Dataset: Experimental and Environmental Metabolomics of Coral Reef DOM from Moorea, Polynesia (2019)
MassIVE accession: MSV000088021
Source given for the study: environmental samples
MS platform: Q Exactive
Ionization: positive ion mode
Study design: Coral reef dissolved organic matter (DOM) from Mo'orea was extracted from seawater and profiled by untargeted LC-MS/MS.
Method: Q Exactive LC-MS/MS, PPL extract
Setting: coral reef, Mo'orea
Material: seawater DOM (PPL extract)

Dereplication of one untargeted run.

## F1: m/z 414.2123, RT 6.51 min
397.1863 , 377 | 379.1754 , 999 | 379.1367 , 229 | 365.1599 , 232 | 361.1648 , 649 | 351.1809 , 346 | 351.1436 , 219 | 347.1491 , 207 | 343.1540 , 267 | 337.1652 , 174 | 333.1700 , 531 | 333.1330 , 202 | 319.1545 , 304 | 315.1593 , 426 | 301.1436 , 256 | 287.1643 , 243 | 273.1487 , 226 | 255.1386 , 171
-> C20H32NO8+; most likely C20H28O8 as [M+NH4]+. No structure assigned.
Assigned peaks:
- 397.1863 C20H29O8+
- 379.1754 C20H27O7+
- 365.1599 C19H25O7+
- 361.1648 C20H25O6+
- 351.1809 C19H27O6+
- 351.1436 C18H23O7+
- 347.1491 C19H23O6+
- 343.1540 C20H23O5+
- 337.1652 C18H25O6+
- 333.1700 C19H25O5+
- 333.1330 C18H21O6+
- 319.1545 C18H23O5+
- 315.1593 C19H23O4+
- 301.1436 C18H21O4+
- 287.1643 C18H23O3+
- 273.1487 C17H21O3+
- 255.1386 C17H19O2+

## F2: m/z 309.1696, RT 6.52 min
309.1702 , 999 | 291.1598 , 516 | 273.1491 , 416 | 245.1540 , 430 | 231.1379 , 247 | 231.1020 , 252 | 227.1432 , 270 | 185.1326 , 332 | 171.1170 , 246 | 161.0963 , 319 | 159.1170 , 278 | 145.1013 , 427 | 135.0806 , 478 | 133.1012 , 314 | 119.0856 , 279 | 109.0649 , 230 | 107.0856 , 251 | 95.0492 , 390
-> Ion formula C17H25O5+; adduct and structure open.
Assigned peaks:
- 309.1702 precursor
- 291.1598 C17H23O4+
- 273.1491 C17H21O3+
- 245.1540 C16H21O2+
- 231.1379 C15H19O2+
- 231.1020 C14H15O3+
- 227.1432 C16H19O+
- 185.1326 C14H17+
- 171.1170 C13H15+
- 161.0963 C11H13O+
- 159.1170 C12H15+
- 145.1013 C11H13+
- 135.0806 C9H11O+
- 133.1012 C10H13+
- 119.0856 C9H11+
- 109.0649 C7H9O+
- 107.0856 C8H11+
- 95.0492 C6H7O+

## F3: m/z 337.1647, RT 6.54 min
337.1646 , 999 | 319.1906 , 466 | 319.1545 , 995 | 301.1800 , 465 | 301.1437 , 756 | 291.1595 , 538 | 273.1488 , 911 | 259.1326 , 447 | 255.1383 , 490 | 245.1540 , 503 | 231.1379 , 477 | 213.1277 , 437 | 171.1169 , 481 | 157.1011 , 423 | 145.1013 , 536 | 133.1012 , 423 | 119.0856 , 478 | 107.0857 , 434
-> Ion formula C18H25O6+; adduct and structure open.
Assigned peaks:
- 337.1646 precursor
- 319.1545 C18H23O5+
- 301.1437 C18H21O4+
- 291.1595 C17H23O4+
- 273.1488 C17H21O3+
- 259.1326 C16H19O3+
- 255.1383 C17H19O2+
- 245.1540 C16H21O2+
- 231.1379 C15H19O2+
- 213.1277 C15H17O+
- 171.1169 C13H15+
- 157.1011 C12H13+
- 145.1013 C11H13+
- 133.1012 C10H13+
- 119.0856 C9H11+
- 107.0857 C8H11+

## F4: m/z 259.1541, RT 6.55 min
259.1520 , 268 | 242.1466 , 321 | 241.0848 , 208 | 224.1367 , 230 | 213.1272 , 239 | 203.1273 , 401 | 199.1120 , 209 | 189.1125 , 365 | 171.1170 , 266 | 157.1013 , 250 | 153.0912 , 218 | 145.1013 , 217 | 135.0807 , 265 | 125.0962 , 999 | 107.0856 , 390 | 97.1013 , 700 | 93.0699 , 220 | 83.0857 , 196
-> Ion formula C13H23O5+; adduct and structure open.
Assigned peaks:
- 259.1520 precursor
- 203.1273 C10H19O4+
- 189.1125 C9H17O4+
- 157.1013 C12H13+
- 153.0912 C9H13O2+
- 145.1013 C11H13+
- 135.0807 C9H11O+
- 125.0962 C8H13O+
- 107.0856 C8H11+
- 97.1013 C7H13+
- 93.0699 C7H9+
- 83.0857 C6H11+

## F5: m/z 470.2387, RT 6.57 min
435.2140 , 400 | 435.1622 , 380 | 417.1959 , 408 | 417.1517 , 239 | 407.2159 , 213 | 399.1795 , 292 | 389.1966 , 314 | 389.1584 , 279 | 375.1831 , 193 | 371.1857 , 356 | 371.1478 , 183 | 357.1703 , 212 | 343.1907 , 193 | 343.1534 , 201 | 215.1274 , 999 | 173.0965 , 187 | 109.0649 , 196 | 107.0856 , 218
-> Ion formula C23H36NO9+; adduct and structure open.
Assigned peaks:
- 399.1795 C23H27O6+
- 389.1966 C22H29O6+
- 371.1857 C22H27O5+
- 357.1703 C21H25O5+
- 343.1907 C21H27O4+
- 343.1534 C20H23O5+
- 215.1274 C11H19O4+
- 173.0965 C12H13O+
- 109.0649 C7H9O+
- 107.0856 C8H11+

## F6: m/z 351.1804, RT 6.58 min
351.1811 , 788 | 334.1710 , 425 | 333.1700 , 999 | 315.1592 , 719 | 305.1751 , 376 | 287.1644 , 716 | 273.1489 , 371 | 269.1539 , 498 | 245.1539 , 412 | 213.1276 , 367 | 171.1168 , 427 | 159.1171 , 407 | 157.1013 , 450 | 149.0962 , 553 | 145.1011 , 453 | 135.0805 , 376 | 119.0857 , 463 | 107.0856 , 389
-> Ion formula C19H27O6+; adduct and structure open.
Assigned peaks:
- 351.1811 precursor
- 333.1700 C19H25O5+
- 315.1592 C19H23O4+
- 305.1751 C18H25O4+
- 287.1644 C18H23O3+
- 273.1489 C17H21O3+
- 269.1539 C18H21O2+
- 245.1539 C16H21O2+
- 213.1276 C15H17O+
- 171.1168 C13H15+
- 159.1171 C12H15+
- 157.1013 C12H13+
- 149.0962 C10H13O+
- 145.1011 C11H13+
- 135.0805 C9H11O+
- 119.0857 C9H11+
- 107.0856 C8H11+

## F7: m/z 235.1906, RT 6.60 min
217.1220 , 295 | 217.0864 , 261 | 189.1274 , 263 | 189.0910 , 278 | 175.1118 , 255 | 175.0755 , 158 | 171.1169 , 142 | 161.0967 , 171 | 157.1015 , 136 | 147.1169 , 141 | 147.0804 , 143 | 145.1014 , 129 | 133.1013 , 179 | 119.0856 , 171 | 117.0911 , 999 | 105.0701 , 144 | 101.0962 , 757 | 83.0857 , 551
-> C12H27O4+; most likely C12H26O4 as [M+H]+. No structure assigned.
Assigned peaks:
- 147.1169 C11H15+
- 133.1013 C10H13+
- 119.0856 C9H11+
- 117.0911 C6H13O2+
- 105.0701 C8H9+
- 101.0962 C6H13O+
- 83.0857 C6H11+

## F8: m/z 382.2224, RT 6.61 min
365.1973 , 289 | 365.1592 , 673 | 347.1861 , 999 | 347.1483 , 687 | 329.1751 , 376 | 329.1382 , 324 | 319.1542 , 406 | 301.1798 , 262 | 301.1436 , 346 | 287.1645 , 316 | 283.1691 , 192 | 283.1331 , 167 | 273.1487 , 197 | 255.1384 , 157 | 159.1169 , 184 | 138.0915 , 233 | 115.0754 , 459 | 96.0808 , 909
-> Ion formula C20H32NO6+; adduct and structure open.
Assigned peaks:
- 365.1973 C20H29O6+
- 347.1861 C20H27O5+
- 329.1751 C20H25O4+
- 319.1542 C18H23O5+
- 301.1798 C19H25O3+
- 301.1436 C18H21O4+
- 287.1645 C18H23O3+
- 283.1691 C19H23O2+
- 283.1331 C18H19O3+
- 273.1487 C17H21O3+
- 255.1384 C17H19O2+
- 159.1169 C12H15+
- 115.0754 C6H11O2+

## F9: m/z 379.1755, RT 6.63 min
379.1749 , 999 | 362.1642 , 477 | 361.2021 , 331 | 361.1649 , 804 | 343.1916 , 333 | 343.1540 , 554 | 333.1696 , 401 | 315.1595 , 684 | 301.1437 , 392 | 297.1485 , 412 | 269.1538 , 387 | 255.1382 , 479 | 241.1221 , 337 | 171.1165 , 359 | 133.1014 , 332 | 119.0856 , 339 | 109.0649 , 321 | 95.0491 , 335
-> Ion formula C20H27O7+; adduct and structure open.
Assigned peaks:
- 379.1749 precursor
- 361.1649 C20H25O6+
- 343.1540 C20H23O5+
- 333.1696 C19H25O5+
- 315.1595 C19H23O4+
- 301.1437 C18H21O4+
- 297.1485 C19H21O3+
- 269.1538 C18H21O2+
- 255.1382 C17H19O2+
- 241.1221 C16H17O2+
- 171.1165 C13H15+
- 133.1014 C10H13+
- 119.0856 C9H11+
- 109.0649 C7H9O+
- 95.0491 C6H7O+

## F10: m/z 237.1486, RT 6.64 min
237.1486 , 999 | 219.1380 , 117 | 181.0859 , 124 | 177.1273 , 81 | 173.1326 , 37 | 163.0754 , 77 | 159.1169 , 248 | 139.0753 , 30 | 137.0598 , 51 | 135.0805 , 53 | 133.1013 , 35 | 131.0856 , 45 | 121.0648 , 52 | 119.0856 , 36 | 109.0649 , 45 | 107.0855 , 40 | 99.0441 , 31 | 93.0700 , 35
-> C14H21O3+; most likely C14H20O3 as [M+H]+. No structure assigned.
Assigned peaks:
- 237.1486 precursor
- 219.1380 C14H19O2+
- 181.0859 C10H13O3+
- 177.1273 C12H17O+
- 173.1326 C13H17+
- 163.0754 C10H11O2+
- 159.1169 C12H15+
- 139.0753 C8H11O2+
- 137.0598 C8H9O2+
- 135.0805 C9H11O+
- 133.1013 C10H13+
- 131.0856 C10H11+
- 121.0648 C8H9O+
- 119.0856 C9H11+
- 109.0649 C7H9O+
- 107.0855 C8H11+
- 99.0441 C5H7O2+
- 93.0700 C7H9+

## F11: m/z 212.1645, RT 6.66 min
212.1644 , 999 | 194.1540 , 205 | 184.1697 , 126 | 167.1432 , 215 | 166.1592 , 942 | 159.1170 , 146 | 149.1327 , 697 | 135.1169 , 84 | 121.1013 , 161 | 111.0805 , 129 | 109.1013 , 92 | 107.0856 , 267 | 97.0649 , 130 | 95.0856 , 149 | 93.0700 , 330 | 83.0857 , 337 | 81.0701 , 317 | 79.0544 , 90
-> Ion formula C12H22NO2+; adduct and structure open.
Assigned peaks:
- 212.1644 precursor
- 194.1540 C12H20NO+
- 184.1697 C11H22NO+
- 167.1432 C11H19O+
- 166.1592 C11H20N+
- 159.1170 C12H15+
- 149.1327 C11H17+
- 135.1169 C10H15+
- 121.1013 C9H13+
- 111.0805 C7H11O+
- 109.1013 C8H13+
- 107.0856 C8H11+
- 97.0649 C6H9O+
- 95.0856 C7H11+
- 93.0700 C7H9+
- 83.0857 C6H11+
- 81.0701 C6H9+
- 79.0544 C6H7+

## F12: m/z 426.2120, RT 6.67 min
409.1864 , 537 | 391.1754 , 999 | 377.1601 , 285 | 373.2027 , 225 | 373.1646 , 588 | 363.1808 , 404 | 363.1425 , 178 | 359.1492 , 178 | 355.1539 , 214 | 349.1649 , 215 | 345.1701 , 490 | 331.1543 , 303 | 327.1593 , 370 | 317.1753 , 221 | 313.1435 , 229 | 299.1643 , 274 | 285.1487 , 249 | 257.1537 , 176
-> C21H32NO8+; most likely C21H28O8 as [M+NH4]+. No structure assigned.
Assigned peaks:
- 409.1864 C21H29O8+
- 391.1754 C21H27O7+
- 377.1601 C20H25O7+
- 373.1646 C21H25O6+
- 363.1808 C20H27O6+
- 359.1492 C20H23O6+
- 355.1539 C21H23O5+
- 349.1649 C19H25O6+
- 345.1701 C20H25O5+
- 331.1543 C19H23O5+
- 327.1593 C20H23O4+
- 317.1753 C19H25O4+
- 313.1435 C19H21O4+
- 299.1643 C19H23O3+
- 285.1487 C18H21O3+
- 257.1537 C17H21O2+
